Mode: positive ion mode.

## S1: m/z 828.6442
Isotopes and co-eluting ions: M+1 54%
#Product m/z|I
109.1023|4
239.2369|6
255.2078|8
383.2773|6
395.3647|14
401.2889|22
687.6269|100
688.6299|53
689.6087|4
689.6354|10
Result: PE 42:2, C47H90NO8P, [M+H]+; phosphatidylethanolamine by its class-specific fragments. Eluted at 364 s. CE 20.
Annotated peaks: 689.6087 = C44H81O5+ (loss of C3H10NO3P); 687.6269 = C45H83O4+ (loss of C2H8NO4P); 395.3647 = C29H47+; 383.2773 = C22H39O5+; 239.2369 = C16H31O+

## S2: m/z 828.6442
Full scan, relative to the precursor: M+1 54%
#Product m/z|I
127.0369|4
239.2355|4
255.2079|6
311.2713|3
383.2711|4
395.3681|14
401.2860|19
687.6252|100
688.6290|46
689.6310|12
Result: [M+H]+ of PE 42:2, C47H90NO8P (rule-based lipid annotation). Only the total of carbons and double bonds is known. Eluted at 365 s. CE 20.
Annotated peaks: 687.6252 = C45H83O4+ (loss of C2H8NO4P); 401.2860 = C29H37O+; 395.3681 = C29H47+

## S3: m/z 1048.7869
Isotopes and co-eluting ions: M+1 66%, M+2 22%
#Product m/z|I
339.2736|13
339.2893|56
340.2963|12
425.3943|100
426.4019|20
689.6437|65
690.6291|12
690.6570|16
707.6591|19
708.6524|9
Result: Fragments are those of a digalactosyldiacylglycerol. Mass fits DGDG 18:1_24:0, C57H106O15, as [M+NH4]+. Eluted at 367 s. CE 20.
Annotated peaks: 708.6524 = C44H86NO5+; 707.6591 = C45H87O5+; 690.6291 = C40H84NO7+; 689.6437 = C45H85O4+; 339.2893 = C21H39O3+

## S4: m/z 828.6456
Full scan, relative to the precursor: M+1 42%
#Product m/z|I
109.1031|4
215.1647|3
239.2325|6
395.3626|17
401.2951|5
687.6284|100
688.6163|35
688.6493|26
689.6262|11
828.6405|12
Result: phosphatidylethanolamine; PE 42:2; C47H90NO8P; [M+H]+. Eluted at 368 s. CE 20.
Annotated peaks: 828.6405 = C47H91NO8P+ (precursor); 687.6284 = C45H83O4+ (loss of C2H8NO4P)

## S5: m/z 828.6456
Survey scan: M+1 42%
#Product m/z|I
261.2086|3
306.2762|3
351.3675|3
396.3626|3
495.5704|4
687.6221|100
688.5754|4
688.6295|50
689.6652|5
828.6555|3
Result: Lipid: PE 42:2 (C47H90NO8P, [M+H]+). Eluted at 369 s. CE 20.

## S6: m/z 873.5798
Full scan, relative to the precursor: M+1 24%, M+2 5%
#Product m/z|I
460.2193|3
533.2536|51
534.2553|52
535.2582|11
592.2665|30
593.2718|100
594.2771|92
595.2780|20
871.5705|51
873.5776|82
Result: No annotation. Eluted at 370 s. CE 20.

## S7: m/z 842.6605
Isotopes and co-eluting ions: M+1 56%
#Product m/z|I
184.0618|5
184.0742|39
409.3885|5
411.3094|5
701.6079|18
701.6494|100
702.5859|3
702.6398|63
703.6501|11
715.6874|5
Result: The ion is C48H93NO8P+. Eluted at 380 s. CE 20.
Annotated peaks: 702.6398 = C45H84NO4+ (loss of C3H9O4P); 701.6494 = C46H85O4+ (loss of C2H8NO4P); 701.6079 = C45H81O5+ (loss of C3H12NO3P); 411.3094 = C24H43O5+; 184.0742 = C5H15NO4P+; 184.0618 = C8H10NO4+

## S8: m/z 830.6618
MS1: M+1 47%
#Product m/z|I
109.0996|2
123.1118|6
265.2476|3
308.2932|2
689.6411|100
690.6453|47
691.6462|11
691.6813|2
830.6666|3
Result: phosphatidylethanolamine; PE 42:1; C47H92NO8P; [M+H]+. Eluted at 382 s. CE 20.
Annotated peaks: 830.6666 = C47H93NO8P+ (precursor); 689.6411 = C45H85O4+ (loss of C2H8NO4P)

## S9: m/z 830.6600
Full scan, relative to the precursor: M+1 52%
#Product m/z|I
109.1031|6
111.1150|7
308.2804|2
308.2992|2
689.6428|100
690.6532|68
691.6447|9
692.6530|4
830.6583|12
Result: [M+H]+ of PE 42:1, C47H92NO8P (rule-based lipid annotation). Eluted at 383 s. CE 20.
Annotated peaks: 830.6583 = C47H93NO8P+ (precursor); 690.6532 = C41H89NO4P+ (loss of C6H4O4); 689.6428 = C45H85O4+ (loss of C2H8NO4P)

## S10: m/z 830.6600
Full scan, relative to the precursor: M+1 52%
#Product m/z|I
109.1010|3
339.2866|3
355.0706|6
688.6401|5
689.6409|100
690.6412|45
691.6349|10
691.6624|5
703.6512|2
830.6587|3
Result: [M+H]+ of PE 42:1, C47H92NO8P (rule-based lipid annotation). Eluted at 384 s. CE 20.
Annotated peaks: 830.6587 = C47H93NO8P+ (precursor); 691.6624 = C45H87O4+ (loss of C2H6NO4P); 691.6349 = C41H88O5P+ (loss of C6H5NO3); 690.6412 = C44H84NO4+ (loss of C3H9O4P); 689.6409 = C45H85O4+ (loss of C2H8NO4P)

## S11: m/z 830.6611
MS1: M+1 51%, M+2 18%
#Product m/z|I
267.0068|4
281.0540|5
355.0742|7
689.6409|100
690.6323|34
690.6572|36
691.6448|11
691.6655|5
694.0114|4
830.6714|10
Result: Fragments are those of a phosphatidylethanolamine. Mass fits PE 42:1, C47H92NO8P, as [M+H]+. Sum composition; the individual chains are not resolved. Eluted at 385 s. CE 20.
Annotated peaks: 830.6714 = C47H93NO8P+ (precursor); 691.6655 = C45H87O4+ (loss of C2H6NO4P); 690.6572 = C41H89NO4P+ (loss of C6H4O4); 689.6409 = C45H85O4+ (loss of C2H8NO4P)

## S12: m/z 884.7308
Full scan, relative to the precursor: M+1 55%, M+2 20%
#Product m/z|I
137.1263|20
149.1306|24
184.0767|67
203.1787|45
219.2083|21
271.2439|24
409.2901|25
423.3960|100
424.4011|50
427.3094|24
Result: Not annotated. Eluted at 385 s. CE 20.

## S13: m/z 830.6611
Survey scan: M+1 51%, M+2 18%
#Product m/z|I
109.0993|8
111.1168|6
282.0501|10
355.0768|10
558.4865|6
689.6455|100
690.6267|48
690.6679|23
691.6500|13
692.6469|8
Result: phosphatidylethanolamine; PE 42:1; C47H92NO8P; [M+H]+. Eluted at 386 s. CE 20.
Annotated peaks: 689.6455 = C45H85O4+ (loss of C2H8NO4P); 111.1168 = C8H15+

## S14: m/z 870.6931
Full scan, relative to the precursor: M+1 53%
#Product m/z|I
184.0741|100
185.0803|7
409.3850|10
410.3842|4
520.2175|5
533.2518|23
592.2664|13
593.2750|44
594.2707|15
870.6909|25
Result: Lipid: PC 42:2 (C50H96NO8P, [M+H]+). Eluted at 390 s. CE 20.
Annotated peaks: 870.6909 = C50H97NO8P+ (precursor); 409.3850 = C30H49+; 184.0741 = C5H15NO4P+

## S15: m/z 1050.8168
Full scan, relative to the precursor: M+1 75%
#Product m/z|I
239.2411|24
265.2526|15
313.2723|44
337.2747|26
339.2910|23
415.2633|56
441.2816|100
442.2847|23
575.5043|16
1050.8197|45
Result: Unknown. Eluted at 391 s. CE 20.

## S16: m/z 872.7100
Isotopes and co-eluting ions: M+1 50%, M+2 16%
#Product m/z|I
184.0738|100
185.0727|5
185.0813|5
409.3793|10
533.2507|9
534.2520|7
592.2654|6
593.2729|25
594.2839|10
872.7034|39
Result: PC 42:1, C50H98NO8P, [M+H]+; phosphatidylcholine by its class-specific fragments. Eluted at 393 s. CE 20.
Annotated peaks: 872.7034 = C50H99NO8P+ (precursor); 185.0813 = C9H13O4+; 184.0738 = C5H15NO4P+

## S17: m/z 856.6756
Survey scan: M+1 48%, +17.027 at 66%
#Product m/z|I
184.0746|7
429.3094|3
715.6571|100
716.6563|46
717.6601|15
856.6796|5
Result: The ion is C49H95NO8P+. Eluted at 394 s. CE 20.
Annotated peaks: 856.6796 = C49H95NO8P+ (precursor); 716.6563 = C46H86NO4+ (loss of C3H9O4P); 715.6571 = C47H87O4+ (loss of C2H8NO4P)

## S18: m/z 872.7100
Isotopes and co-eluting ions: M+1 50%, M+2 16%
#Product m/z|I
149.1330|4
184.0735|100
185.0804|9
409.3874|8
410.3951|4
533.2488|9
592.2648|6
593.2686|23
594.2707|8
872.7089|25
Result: PC 42:1, C50H98NO8P, [M+H]+; phosphatidylcholine by its class-specific fragments. Eluted at 394 s. CE 20.
Annotated peaks: 872.7089 = C50H99NO8P+ (precursor); 185.0804 = C9H13O4+; 184.0735 = C5H15NO4P+

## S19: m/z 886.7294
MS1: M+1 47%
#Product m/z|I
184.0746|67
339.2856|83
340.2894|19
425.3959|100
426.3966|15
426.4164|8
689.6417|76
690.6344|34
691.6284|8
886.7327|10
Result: Precursor ion composition C51H100NO10+; no structure assigned. Eluted at 394 s. CE 20.
Annotated peaks: 886.7327 = C51H100NO10+ (precursor); 691.6284 = C44H83O5+ (loss of C7H17NO5); 690.6344 = C44H84NO4+ (loss of C7H16O6); 689.6417 = C45H85O4+ (loss of C6H15NO6); 425.3959 = C27H53O3+; 184.0746 = C12H10NO+

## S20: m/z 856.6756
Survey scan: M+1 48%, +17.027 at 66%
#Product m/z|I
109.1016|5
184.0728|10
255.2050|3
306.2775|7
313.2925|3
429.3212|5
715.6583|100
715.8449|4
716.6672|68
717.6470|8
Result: The ion is C49H95NO8P+. Eluted at 394 s. CE 20.
Annotated peaks: 716.6672 = C43H91NO4P+ (loss of C6H4O4); 715.6583 = C47H87O4+ (loss of C2H8NO4P); 306.2775 = C20H36NO+; 184.0728 = C5H15NO4P+; 109.1016 = C8H13+

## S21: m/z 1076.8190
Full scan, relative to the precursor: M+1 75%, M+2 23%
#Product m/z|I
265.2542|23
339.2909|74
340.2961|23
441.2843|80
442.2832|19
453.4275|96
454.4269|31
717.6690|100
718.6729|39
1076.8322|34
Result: Formula only (level 4): ion C59H114NO15+; adduct uncertain. Eluted at 395 s. CE 20.
Annotated peaks: 454.4269 = C28H56NO3+; 453.4275 = C29H57O3+; 442.2832 = C23H40NO7+; 441.2843 = C24H41O7+; 339.2909 = C21H39O3+; 265.2542 = C18H33O+

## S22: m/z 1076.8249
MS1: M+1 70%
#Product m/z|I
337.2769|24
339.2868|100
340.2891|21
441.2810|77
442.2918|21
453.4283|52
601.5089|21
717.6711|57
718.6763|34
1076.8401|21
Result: Unknown. Eluted at 395 s. CE 20.

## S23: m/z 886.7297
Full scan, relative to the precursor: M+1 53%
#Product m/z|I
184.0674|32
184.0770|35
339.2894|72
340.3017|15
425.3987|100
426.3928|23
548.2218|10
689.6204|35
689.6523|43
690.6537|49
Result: Not annotated. Eluted at 395 s. CE 20.

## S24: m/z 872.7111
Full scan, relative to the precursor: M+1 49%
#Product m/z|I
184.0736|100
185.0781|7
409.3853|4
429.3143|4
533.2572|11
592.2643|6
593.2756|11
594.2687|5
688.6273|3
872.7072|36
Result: Lipid: PC 42:1 (C50H98NO8P, [M+H]+). Eluted at 396 s. CE 20.
Annotated peaks: 872.7072 = C50H99NO8P+ (precursor); 184.0736 = C5H15NO4P+

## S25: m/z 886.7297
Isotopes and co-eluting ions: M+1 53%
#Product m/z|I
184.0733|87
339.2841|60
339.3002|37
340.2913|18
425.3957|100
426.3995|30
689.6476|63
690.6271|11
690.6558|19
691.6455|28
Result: Unknown. Eluted at 396 s. CE 20.

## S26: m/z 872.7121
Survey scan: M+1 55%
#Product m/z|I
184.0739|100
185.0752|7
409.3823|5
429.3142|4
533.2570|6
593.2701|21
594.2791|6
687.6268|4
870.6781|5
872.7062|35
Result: Level 3: PC 42:1 | C50H98NO8P | [M+H]+. Eluted at 396 s. CE 20.
Annotated peaks: 872.7062 = C50H99NO8P+ (precursor); 687.6268 = C45H83O4+ (loss of C5H16NO4P); 409.3823 = C30H49+; 184.0739 = C5H15NO4P+

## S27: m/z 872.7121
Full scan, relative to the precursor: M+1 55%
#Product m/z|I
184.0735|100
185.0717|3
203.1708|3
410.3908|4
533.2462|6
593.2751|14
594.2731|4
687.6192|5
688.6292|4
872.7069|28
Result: Level 3: PC 42:1 | C50H98NO8P | [M+H]+. Eluted at 397 s. CE 20.
Annotated peaks: 872.7069 = C50H99NO8P+ (precursor); 184.0735 = C5H15NO4P+

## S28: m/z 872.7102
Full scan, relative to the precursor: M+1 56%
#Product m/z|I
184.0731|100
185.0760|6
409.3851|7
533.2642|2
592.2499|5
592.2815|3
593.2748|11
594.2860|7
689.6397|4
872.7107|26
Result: Lipid: PC 42:1 (C50H98NO8P, [M+H]+). Eluted at 398 s. CE 20.
Annotated peaks: 872.7107 = C50H99NO8P+ (precursor); 409.3851 = C30H49+; 184.0731 = C5H15NO4P+

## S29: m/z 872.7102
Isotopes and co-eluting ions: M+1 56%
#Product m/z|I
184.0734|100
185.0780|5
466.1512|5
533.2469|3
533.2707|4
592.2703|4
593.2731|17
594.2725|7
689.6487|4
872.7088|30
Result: Level 3: PC 42:1 | C50H98NO8P | [M+H]+. Eluted at 398 s. CE 20.
Annotated peaks: 872.7088 = C50H99NO8P+ (precursor); 689.6487 = C45H85O4+ (loss of C5H14NO4P); 184.0734 = C5H15NO4P+

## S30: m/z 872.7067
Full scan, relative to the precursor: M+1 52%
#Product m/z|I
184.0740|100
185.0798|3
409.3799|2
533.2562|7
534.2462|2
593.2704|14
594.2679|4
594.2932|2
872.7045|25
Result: PC 42:1, C50H98NO8P, [M+H]+; phosphatidylcholine by its class-specific fragments. Eluted at 399 s. CE 20.
Annotated peaks: 872.7045 = C50H99NO8P+ (precursor); 184.0740 = C5H15NO4P+

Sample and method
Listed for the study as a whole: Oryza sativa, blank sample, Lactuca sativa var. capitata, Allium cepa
MS platform: Waters Xevo G2 Q-Tof
This injection: growth med: soil (promix and vermiculite); tissue: leaf, stem; organism: Basella alba
Study: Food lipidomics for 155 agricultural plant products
